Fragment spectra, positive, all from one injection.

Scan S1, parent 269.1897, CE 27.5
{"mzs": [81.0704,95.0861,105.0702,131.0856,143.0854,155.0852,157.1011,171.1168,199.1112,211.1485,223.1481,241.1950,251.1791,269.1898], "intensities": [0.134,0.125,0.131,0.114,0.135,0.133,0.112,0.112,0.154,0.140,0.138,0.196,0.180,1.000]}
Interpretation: The ion is C19H25O+. Confidence 1.00.
Peak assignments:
- m/z 269.1898 C19H25O+ (precursor)
- m/z 251.1791 C19H23+ loss of H2O
- m/z 241.1950 C18H25+ loss of CO
- m/z 223.1481 C17H19+ loss of C2H6O
- m/z 211.1485 C16H19+ loss of C3H6O
- m/z 199.1112 C14H15O+ loss of C5H10
- m/z 171.1168 C13H15+ loss of C6H10O
- m/z 157.1011 C12H13+
- m/z 155.0852 C12H11+
- m/z 143.0854 C11H11+
- m/z 131.0856 C10H11+
- m/z 105.0702 C8H9+
- m/z 95.0861 C7H11+
- m/z 81.0704 C6H9+

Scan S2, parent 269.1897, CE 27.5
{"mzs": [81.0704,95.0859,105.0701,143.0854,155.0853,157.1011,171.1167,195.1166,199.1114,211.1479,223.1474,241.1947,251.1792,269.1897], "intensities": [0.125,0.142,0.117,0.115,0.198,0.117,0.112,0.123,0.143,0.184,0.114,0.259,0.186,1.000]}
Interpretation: The ion is C19H25O+. Confidence 1.00.
Peak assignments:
- m/z 269.1897 C19H25O+ (precursor)
- m/z 251.1792 C19H23+ loss of H2O
- m/z 241.1947 C18H25+ loss of CO
- m/z 211.1479 C16H19+ loss of C3H6O
- m/z 199.1114 C14H15O+ loss of C5H10
- m/z 195.1166 C15H15+ loss of C4H10O
- m/z 171.1167 C13H15+ loss of C6H10O
- m/z 157.1011 C12H13+
- m/z 155.0853 C12H11+
- m/z 143.0854 C11H11+
- m/z 105.0701 C8H9+
- m/z 95.0859 C7H11+
- m/z 81.0704 C6H9+

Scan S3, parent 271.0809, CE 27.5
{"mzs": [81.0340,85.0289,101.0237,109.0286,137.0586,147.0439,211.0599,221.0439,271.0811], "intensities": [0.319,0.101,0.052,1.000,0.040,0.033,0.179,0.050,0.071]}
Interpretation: The ion is C12H15O7+. Confidence 1.00.
Peak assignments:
- m/z 271.0811 C12H15O7+ (precursor)
- m/z 211.0599 C10H11O5+ loss of C2H4O2
- m/z 109.0286 C6H5O2+
- m/z 101.0237 C4H5O3+
- m/z 85.0289 C4H5O2+
- m/z 81.0340 C5H5O+

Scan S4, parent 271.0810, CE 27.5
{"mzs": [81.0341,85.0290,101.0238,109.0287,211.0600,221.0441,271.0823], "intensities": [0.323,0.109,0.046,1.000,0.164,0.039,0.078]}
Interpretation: The ion is C12H15O7+. Confidence 1.00.
Peak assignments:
- m/z 271.0823 C12H15O7+ (precursor)
- m/z 211.0600 C10H11O5+ loss of C2H4O2
- m/z 109.0287 C6H5O2+
- m/z 101.0238 C4H5O3+
- m/z 85.0290 C4H5O2+
- m/z 81.0341 C5H5O+

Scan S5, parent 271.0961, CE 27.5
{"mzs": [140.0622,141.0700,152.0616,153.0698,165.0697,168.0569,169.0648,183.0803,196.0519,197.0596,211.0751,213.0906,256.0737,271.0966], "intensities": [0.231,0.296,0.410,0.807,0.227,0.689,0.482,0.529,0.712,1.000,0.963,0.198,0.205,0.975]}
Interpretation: The ion is C16H15O4+. Confidence 0.99.
Peak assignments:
- m/z 271.0966 C16H15O4+ (precursor)
- m/z 256.0737 C15H12O4+•
- m/z 213.0906 C14H13O2+ loss of C2H2O2
- m/z 211.0751 C14H11O2+ loss of C2H4O2
- m/z 197.0596 C13H9O2+ loss of C3H6O2
- m/z 196.0519 C13H8O2+•
- m/z 183.0803 C13H11O+ loss of C3H4O3
- m/z 169.0648 C12H9O+
- m/z 168.0569 C12H8O+•
- m/z 165.0697 C13H9+
- m/z 153.0698 C12H9+
- m/z 152.0616 C12H8+•
- m/z 141.0700 C11H9+
- m/z 140.0622 C11H8+•

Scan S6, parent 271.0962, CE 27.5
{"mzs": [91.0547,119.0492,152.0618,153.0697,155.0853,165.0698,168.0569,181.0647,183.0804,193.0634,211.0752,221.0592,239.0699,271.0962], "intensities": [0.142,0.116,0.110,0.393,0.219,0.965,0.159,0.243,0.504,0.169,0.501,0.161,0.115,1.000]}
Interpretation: Ion C16H15O4+, likely [M+H]+ of C16H14O4; structure open. Confidence 0.88.
Candidates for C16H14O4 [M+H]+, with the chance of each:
- COc1cc(C=Cc2ccc(O)c(C=O)c2)ccc1O, p=0.09
- COc1cc(C=Cc2ccc(O)cc2)cc(C=O)c1O (in silico), p=0.04
- none of these, p=0.87
Peak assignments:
- m/z 271.0962 C16H15O4+ (precursor)
- m/z 239.0699 C15H11O3+ loss of CH4O
- m/z 221.0592 C15H9O2+ loss of CH6O2
- m/z 211.0752 C14H11O2+ loss of C2H4O2
- m/z 183.0804 C13H11O+ loss of C3H4O3
- m/z 181.0647 C13H9O+ loss of C3H6O3
- m/z 168.0569 C12H8O+•
- m/z 165.0698 C13H9+
- m/z 155.0853 C12H11+
- m/z 153.0697 C12H9+
- m/z 152.0618 C12H8+•
- m/z 119.0492 C8H7O+
- m/z 91.0547 C7H7+

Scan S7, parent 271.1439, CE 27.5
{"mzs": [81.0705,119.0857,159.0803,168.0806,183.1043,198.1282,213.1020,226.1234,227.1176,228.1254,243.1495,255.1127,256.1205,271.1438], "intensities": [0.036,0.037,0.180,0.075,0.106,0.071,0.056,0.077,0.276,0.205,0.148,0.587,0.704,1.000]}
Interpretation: Ion C16H19N2O2+, likely [M+H]+ of C16H18N2O2; structure open. Confidence 0.90.
Peak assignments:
- m/z 271.1438 C16H19N2O2+ (precursor)
- m/z 256.1205 C15H16N2O2+•
- m/z 255.1127 C15H15N2O2+ loss of CH4
- m/z 243.1495 C15H19N2O+ loss of CO
- m/z 228.1254 C14H16N2O+•
- m/z 227.1176 C14H15N2O+ loss of C2H4O
- m/z 226.1234 C15H16NO+ loss of CH3NO
- m/z 213.1020 C13H13N2O+ loss of C3H6O
- m/z 198.1282 C14H16N+ loss of C2H3NO2
- m/z 183.1043 C13H13N+•
- m/z 168.0806 C12H10N+
- m/z 159.0803 C11H11O+
- m/z 119.0857 C9H11+
- m/z 81.0705 C6H9+

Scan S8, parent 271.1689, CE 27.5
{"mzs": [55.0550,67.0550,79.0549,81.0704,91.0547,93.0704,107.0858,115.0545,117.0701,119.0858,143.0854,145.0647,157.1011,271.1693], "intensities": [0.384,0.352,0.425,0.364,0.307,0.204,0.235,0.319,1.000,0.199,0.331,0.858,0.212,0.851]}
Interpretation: The ion is C18H23O2+. Confidence 1.00.
Peak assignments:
- m/z 271.1693 C18H23O2+ (precursor)
- m/z 157.1011 C12H13+
- m/z 145.0647 C10H9O+
- m/z 143.0854 C11H11+
- m/z 119.0858 C9H11+
- m/z 117.0701 C9H9+
- m/z 115.0545 C9H7+
- m/z 107.0858 C8H11+
- m/z 93.0704 C7H9+
- m/z 91.0547 C7H7+
- m/z 81.0704 C6H9+
- m/z 79.0549 C6H7+
- m/z 67.0550 C5H7+
- m/z 55.0550 C4H7+

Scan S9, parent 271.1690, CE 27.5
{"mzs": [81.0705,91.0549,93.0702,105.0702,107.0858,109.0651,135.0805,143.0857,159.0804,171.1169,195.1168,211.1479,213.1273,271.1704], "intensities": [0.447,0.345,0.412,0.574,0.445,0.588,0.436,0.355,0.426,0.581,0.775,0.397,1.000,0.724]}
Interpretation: The ion is C18H23O2+. Confidence 0.99.
Peak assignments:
- m/z 271.1704 C18H23O2+ (precursor)
- m/z 213.1273 C15H17O+ loss of C3H6O
- m/z 211.1479 C16H19+ loss of C2H4O2
- m/z 195.1168 C15H15+ loss of C3H8O2
- m/z 171.1169 C13H15+
- m/z 159.0804 C11H11O+
- m/z 143.0857 C11H11+
- m/z 135.0805 C9H11O+
- m/z 109.0651 C7H9O+
- m/z 107.0858 C8H11+
- m/z 105.0702 C8H9+
- m/z 93.0702 C7H9+
- m/z 91.0549 C7H7+
- m/z 81.0705 C6H9+

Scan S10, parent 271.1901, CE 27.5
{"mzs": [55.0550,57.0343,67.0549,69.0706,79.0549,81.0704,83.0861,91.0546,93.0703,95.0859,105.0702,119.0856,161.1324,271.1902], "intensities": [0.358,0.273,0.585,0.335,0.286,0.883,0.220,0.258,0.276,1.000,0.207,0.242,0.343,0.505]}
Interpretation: The ion is C15H27O4+. Confidence 1.00.
Peak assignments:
- m/z 271.1902 C15H27O4+ (precursor)
- m/z 161.1324 C12H17+
- m/z 119.0856 C9H11+
- m/z 105.0702 C8H9+
- m/z 95.0859 C7H11+
- m/z 93.0703 C7H9+
- m/z 91.0546 C7H7+
- m/z 83.0861 C6H11+
- m/z 81.0704 C6H9+
- m/z 79.0549 C6H7+
- m/z 69.0706 C5H9+
- m/z 67.0549 C5H7+
- m/z 57.0343 C3H5O+
- m/z 55.0550 C4H7+

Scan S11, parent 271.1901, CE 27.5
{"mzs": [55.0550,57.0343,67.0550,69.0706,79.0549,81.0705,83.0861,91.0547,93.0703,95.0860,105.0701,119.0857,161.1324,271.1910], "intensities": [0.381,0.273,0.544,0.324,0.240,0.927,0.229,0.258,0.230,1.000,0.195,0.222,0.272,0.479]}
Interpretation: The ion is C15H27O4+. Confidence 1.00.
Peak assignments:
- m/z 271.1910 C15H27O4+ (precursor)
- m/z 161.1324 C12H17+
- m/z 119.0857 C9H11+
- m/z 105.0701 C8H9+
- m/z 95.0860 C7H11+
- m/z 93.0703 C7H9+
- m/z 91.0547 C7H7+
- m/z 83.0861 C6H11+
- m/z 81.0705 C6H9+
- m/z 79.0549 C6H7+
- m/z 69.0706 C5H9+
- m/z 67.0550 C5H7+
- m/z 57.0343 C3H5O+
- m/z 55.0550 C4H7+

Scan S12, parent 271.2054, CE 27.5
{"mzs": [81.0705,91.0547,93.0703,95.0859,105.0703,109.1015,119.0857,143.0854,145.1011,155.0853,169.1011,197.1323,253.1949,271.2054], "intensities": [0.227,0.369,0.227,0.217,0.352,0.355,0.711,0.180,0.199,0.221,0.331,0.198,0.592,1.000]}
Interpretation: The ion is C19H27O+. Confidence 1.00.
Peak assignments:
- m/z 271.2054 C19H27O+ (precursor)
- m/z 253.1949 C19H25+ loss of H2O
- m/z 197.1323 C15H17+ loss of C4H10O
- m/z 169.1011 C13H13+
- m/z 155.0853 C12H11+
- m/z 145.1011 C11H13+
- m/z 143.0854 C11H11+
- m/z 119.0857 C9H11+
- m/z 109.1015 C8H13+
- m/z 105.0703 C8H9+
- m/z 95.0859 C7H11+
- m/z 93.0703 C7H9+
- m/z 91.0547 C7H7+
- m/z 81.0705 C6H9+

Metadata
Organism listed for the study: Passiflora edulis
MS platform: Q Exactive
Study: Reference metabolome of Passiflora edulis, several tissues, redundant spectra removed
